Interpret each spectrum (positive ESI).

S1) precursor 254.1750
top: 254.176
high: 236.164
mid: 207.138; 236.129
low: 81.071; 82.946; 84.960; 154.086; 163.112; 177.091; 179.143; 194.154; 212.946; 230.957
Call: Fragments: 236.164 C14H22NO2+, 207.138 C13H19O2+, 154.086 C8H12NO2+. Ion formula C14H24NO3+; adduct and structure open. Retention 2.7 min.

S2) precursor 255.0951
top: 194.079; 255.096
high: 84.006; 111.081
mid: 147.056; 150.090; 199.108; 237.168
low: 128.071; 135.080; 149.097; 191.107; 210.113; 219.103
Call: Main product ions: 194.079 C8H13NNaO3+, 150.090 C7H13NNaO+, 147.056 C8H7N2O+, 128.071 C6H10NO2+, 111.081 C7H11O+, 84.006 CH3NNaO2+. Ion C9H16N2NaO5+, likely [M+Na]+ of C9H16N2O5; structure open. Retention 2.7 min.

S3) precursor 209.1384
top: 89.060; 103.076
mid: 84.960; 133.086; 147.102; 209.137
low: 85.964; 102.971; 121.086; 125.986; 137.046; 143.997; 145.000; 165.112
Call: Peaks explained: 147.102 C7H15O3+, 103.076 C5H11O2+, 89.060 C4H9O2+. Ion formula C9H21O5+; adduct and structure open. Class: Organooxygen compounds. Retention 2.7 min.

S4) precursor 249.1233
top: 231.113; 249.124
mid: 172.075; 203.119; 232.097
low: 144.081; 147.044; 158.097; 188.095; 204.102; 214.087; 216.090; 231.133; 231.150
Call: Ion formula C13H17N2O3+; adduct and structure open. Retention 2.7 min.

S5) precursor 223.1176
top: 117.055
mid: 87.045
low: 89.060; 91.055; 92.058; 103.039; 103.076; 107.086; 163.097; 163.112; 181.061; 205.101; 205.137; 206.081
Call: Fragments: 117.055 C5H9O3+, 89.060 C4H9O2+, 87.045 C4H7O2+. Ion C9H19O6+, likely [M+H]+ of C9H18O6; structure open. Class: Carboxylic acids and derivatives. Retention 2.8 min.
Candidates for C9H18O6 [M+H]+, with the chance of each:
  methyl 2-[2-[2-(2-hydroxyethoxy)ethoxy]ethoxy]acetate, COC(=O)COCCOCCOCCO: 0.22
  2-[2-(2-hydroxyethoxy)ethoxy]ethyl 2-methoxyacetate, COCC(=O)OCCOCCOCCO: 0.12
  something else: 0.66

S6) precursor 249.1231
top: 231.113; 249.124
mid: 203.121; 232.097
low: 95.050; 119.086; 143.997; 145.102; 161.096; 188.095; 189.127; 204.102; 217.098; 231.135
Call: Assigned ions: 232.097 C13H14NO3+, 231.113 C13H15N2O2+. Ion formula C13H17N2O3+; adduct and structure open. Retention 2.8 min.
Candidates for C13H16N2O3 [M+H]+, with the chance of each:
  CC1=C(N2CC2)C(=O)C(CCO)=C(N2CC2)C1=O: 0.07
  Cc1c(CO)c2c(n1C)C(=O)C=C(N(C)C)C2=O: 0.07
  something else: 0.86

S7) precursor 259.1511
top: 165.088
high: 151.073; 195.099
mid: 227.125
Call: Fragment formulas: 227.125 C8H15N6O2+, 195.099 C7H11N6O+, 165.088 C6H9N6+. Ion C9H19N6O3+, likely [M+H]+ of C9H18N6O3; structure open. Class: Triazines. Retention 2.9 min.
Candidates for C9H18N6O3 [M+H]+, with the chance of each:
  COCNc1nc(NCOC)nc(NCOC)n1: 0.45
  COCNc1nc(N)nc(N(COC)COC)n1: 0.24
  something else: 0.31

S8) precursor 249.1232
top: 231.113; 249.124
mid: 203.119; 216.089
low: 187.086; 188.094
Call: Main product ions: 231.113 C13H15N2O2+, 203.119 C12H15N2O+. Ion C13H17N2O3+, likely [M+H]+ of C13H16N2O3; structure open. Retention 2.9 min.

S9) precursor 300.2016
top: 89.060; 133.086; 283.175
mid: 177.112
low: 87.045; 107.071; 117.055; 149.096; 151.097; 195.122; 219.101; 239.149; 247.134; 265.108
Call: Assigned ions: 283.175 C12H27O7+, 239.149 C10H23O6+, 89.060 C4H9O2+. [M+NH4]+ of C12H26O7: Hexaethylene glycol, OCCOCCOCCOCCOCCOCCO. Retention 3.0 min.
Candidates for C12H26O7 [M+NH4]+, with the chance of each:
  Hexaethylene glycol, OCCOCCOCCOCCOCCOCCO: 0.94
  something else: 0.06

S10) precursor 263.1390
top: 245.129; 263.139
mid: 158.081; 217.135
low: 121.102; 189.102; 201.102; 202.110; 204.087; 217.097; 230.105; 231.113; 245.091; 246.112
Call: Fragments: 245.129 C14H17N2O2+, 158.081 C7H12NO3+. Ion formula C14H19N2O3+; adduct and structure open. Retention 3.0 min.

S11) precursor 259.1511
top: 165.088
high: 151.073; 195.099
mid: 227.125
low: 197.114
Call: Assigned ions: 227.125 C8H15N6O2+, 195.099 C7H11N6O+, 165.088 C6H9N6+. Ion C9H19N6O3+, likely [M+H]+ of C9H18N6O3; structure open. Class: Triazines. Retention 3.1 min.
Candidates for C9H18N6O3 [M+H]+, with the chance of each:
  COCNc1nc(NCOC)nc(NCOC)n1: 0.45
  COCNc1nc(N)nc(N(COC)COC)n1: 0.24
  something else: 0.31

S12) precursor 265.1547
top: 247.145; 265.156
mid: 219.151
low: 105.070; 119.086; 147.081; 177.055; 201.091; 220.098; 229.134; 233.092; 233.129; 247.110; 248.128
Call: Peaks explained: 247.145 C14H19N2O2+, 229.134 C14H17N2O+. Ion formula C14H21N2O3+; adduct and structure open. Retention 3.1 min.

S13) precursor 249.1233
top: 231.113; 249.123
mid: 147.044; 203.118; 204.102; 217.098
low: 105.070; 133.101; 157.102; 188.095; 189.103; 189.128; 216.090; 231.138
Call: Assigned ions: 231.113 C13H15N2O2+, 217.098 C12H13N2O2+, 204.102 C12H14NO2+, 203.118 C12H15N2O+, 189.103 C11H13N2O+, 147.044 C9H7O2+. Ion formula C13H17N2O3+; adduct and structure open. Retention 3.1 min.

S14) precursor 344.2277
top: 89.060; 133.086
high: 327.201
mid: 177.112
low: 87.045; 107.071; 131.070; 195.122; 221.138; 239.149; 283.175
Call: Peaks explained: 327.201 C14H31O8+, 89.060 C4H9O2+. [M+NH4]+ of C14H30O8: heptaethylene glycol, OCCOCCOCCOCCOCCOCCOCCO. Retention 3.2 min.
Candidates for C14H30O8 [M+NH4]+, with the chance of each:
  heptaethylene glycol, OCCOCCOCCOCCOCCOCCOCCO: 0.96
  something else: 0.04

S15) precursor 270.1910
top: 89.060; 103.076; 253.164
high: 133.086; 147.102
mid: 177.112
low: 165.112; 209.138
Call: Peaks explained: 253.164 C11H25O6+, 103.076 C5H11O2+. [M+NH4]+ of C11H24O6: 2,5,8,11,14-Pentaoxahexadecan-16-ol, COCCOCCOCCOCCOCCO. Class: Organooxygen compounds. Retention 3.2 min.
Candidates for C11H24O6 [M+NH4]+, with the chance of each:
  2,5,8,11,14-Pentaoxahexadecan-16-ol, COCCOCCOCCOCCOCCO: 0.95
  something else: 0.05

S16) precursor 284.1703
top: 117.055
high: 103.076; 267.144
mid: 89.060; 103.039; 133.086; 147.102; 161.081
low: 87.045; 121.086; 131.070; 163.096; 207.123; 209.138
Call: Fragments: 267.144 C11H23O7+, 117.055 C5H9O3+. Ion C11H26NO7+, likely [M+NH4]+ of C11H22O7; structure open. Class: Carboxylic acids and derivatives. Retention 3.3 min.

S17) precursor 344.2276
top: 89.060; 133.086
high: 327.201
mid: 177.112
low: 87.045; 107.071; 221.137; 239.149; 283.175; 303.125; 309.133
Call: Assigned ions: 327.201 C14H31O8+, 177.112 C8H17O4+, 89.060 C4H9O2+. [M+NH4]+ of C14H30O8: heptaethylene glycol, OCCOCCOCCOCCOCCOCCOCCO. Class: Organooxygen compounds. Retention 3.3 min.
Candidates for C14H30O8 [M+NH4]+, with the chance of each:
  heptaethylene glycol, OCCOCCOCCOCCOCCOCCOCCO: 0.96
  something else: 0.04

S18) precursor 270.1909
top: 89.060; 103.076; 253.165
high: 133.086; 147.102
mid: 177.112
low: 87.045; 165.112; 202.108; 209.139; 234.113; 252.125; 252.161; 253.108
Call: Main product ions: 253.165 C11H25O6+, 103.076 C5H11O2+, 89.060 C4H9O2+. [M+NH4]+ of C11H24O6: 2,5,8,11,14-Pentaoxahexadecan-16-ol, COCCOCCOCCOCCOCCO. Class: Organooxygen compounds. Retention 3.3 min.
Candidates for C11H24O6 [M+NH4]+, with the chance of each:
  2,5,8,11,14-Pentaoxahexadecan-16-ol, COCCOCCOCCOCCOCCO: 0.95
  something else: 0.05

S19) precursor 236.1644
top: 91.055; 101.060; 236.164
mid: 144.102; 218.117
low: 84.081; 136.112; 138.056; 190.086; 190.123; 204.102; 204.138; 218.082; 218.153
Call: Fragments: 144.102 C7H14NO2+, 101.060 C5H9O2+, 91.055 C7H7+. Ion formula C14H22NO2+; adduct and structure open. Retention 3.4 min.
Candidates, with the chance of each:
  benzyl-(4-methoxy-4-oxobutyl)-dimethylazanium, COC(=O)CCC[N+](C)(C)Cc1ccccc1 as [M]+: 0.24
  5-(1-phenylpropan-2-ylamino)pentanoic acid, CC(Cc1ccccc1)NCCCCC(=O)O as [M+H]+: 0.05
  something else: 0.71

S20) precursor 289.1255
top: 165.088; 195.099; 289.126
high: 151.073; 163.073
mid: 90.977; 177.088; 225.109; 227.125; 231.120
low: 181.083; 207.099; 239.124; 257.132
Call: Ion C11H22NaO7+, likely [M+Na]+ of C11H22O7; structure open. This ion alone may not settle the call. Retention 3.5 min.

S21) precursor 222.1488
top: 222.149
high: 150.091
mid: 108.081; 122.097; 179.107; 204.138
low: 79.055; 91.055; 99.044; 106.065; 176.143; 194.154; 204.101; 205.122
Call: Peaks explained: 204.138 C13H18NO+, 150.091 C9H12NO+, 108.081 C7H10N+. Ion formula C13H20NO2+; adduct and structure open. Retention 3.5 min.

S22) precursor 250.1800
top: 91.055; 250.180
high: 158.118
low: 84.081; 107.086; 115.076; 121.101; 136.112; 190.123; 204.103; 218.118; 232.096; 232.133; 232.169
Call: Peaks explained: 158.118 C8H16NO2+, 91.055 C7H7+. Ion C15H24NO2+, likely [M]+ of C15H24NO2; structure open. Retention 3.5 min.
Candidates, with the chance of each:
  C[N+](C)(CCCCCC(=O)O)Cc1ccccc1 as [M]+ (in silico): 0.21
  8-(benzylamino)octanoic acid, O=C(O)CCCCCCCNCc1ccccc1 as [M+H]+: 0.03
  something else: 0.76

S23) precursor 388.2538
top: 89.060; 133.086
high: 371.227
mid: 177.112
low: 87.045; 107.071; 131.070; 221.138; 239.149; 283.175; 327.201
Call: [M+NH4]+ of C16H34O9: Octaethylene glycol, OCCOCCOCCOCCOCCOCCOCCOCCO. Class: Organooxygen compounds. Retention 3.6 min.
Candidates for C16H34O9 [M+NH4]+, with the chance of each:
  Octaethylene glycol, OCCOCCOCCOCCOCCOCCOCCOCCO: 0.91
  something else: 0.09

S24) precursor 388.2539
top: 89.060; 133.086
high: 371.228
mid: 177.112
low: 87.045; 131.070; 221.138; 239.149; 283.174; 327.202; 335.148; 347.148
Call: Assigned ions: 371.228 C16H35O9+, 89.060 C4H9O2+. [M+NH4]+ of C16H34O9: Octaethylene glycol, OCCOCCOCCOCCOCCOCCOCCOCCO. Class: Organooxygen compounds. Retention 3.7 min.
Candidates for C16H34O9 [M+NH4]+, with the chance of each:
  Octaethylene glycol, OCCOCCOCCOCCOCCOCCOCCOCCO: 0.91
  something else: 0.09

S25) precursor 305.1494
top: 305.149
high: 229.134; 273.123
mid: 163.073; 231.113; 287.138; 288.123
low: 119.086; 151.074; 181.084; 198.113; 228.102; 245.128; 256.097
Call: Fragments: 288.123 C16H18NO4+, 273.123 C15H17N2O3+, 231.113 C13H15N2O2+, 229.134 C14H17N2O+. Ion C16H21N2O4+, likely [M+H]+ of C16H20N2O4; structure open. Retention 3.8 min.

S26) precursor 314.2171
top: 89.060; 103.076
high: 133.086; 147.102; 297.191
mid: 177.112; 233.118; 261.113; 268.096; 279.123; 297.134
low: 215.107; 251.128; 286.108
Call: Peaks explained: 103.076 C5H11O2+, 89.060 C4H9O2+. Ion C13H32NO7+, likely [M+NH4]+ of C13H28O7; structure open. Retention 3.8 min.
Candidates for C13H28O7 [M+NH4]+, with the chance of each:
  hexaethylene glycol monomethyl ether, COCCOCCOCCOCCOCCOCCO: 0.46
  something else: 0.54

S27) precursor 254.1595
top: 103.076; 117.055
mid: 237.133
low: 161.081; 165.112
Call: Ion formula C10H24NO6+; adduct and structure open. Class: Carboxylic acids and derivatives. Retention 3.8 min.

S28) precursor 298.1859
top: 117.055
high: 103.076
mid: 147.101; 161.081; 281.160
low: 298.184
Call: Fragments: 161.081 C7H13O4+, 147.101 C7H15O3+, 117.055 C5H9O3+, 103.076 C5H11O2+. Ion C12H28NO7+, likely [M+NH4]+ of C12H24O7; structure open. Class: Carboxylic acids and derivatives. Retention 4.2 min.
Candidates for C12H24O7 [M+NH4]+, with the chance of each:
  COCCOCCOCCOCCOCC(=O)OC: 0.43
  COCCOCCOCCOCCOC(=O)COC: 0.25
  something else: 0.32

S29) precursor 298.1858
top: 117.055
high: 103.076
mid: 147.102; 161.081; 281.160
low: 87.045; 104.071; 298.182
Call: Main product ions: 281.160 C12H25O7+, 161.081 C7H13O4+, 147.102 C7H15O3+, 117.055 C5H9O3+, 103.076 C5H11O2+. Ion C12H28NO7+, likely [M+NH4]+ of C12H24O7; structure open. Class: Carboxylic acids and derivatives. Retention 4.3 min.
Candidates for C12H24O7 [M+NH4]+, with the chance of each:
  COCCOCCOCCOCCOCC(=O)OC: 0.43
  COCCOCCOCCOCCOC(=O)COC: 0.25
  something else: 0.32

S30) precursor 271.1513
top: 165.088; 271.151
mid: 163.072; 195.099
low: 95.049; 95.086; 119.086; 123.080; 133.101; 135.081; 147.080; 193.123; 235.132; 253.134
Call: Ion formula C10H19N6O3+; adduct and structure open. This ion alone may not settle the call. Retention 4.3 min.

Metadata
Source given for the study: environmental samples
Mass spectrometer: Q Exactive
Preparation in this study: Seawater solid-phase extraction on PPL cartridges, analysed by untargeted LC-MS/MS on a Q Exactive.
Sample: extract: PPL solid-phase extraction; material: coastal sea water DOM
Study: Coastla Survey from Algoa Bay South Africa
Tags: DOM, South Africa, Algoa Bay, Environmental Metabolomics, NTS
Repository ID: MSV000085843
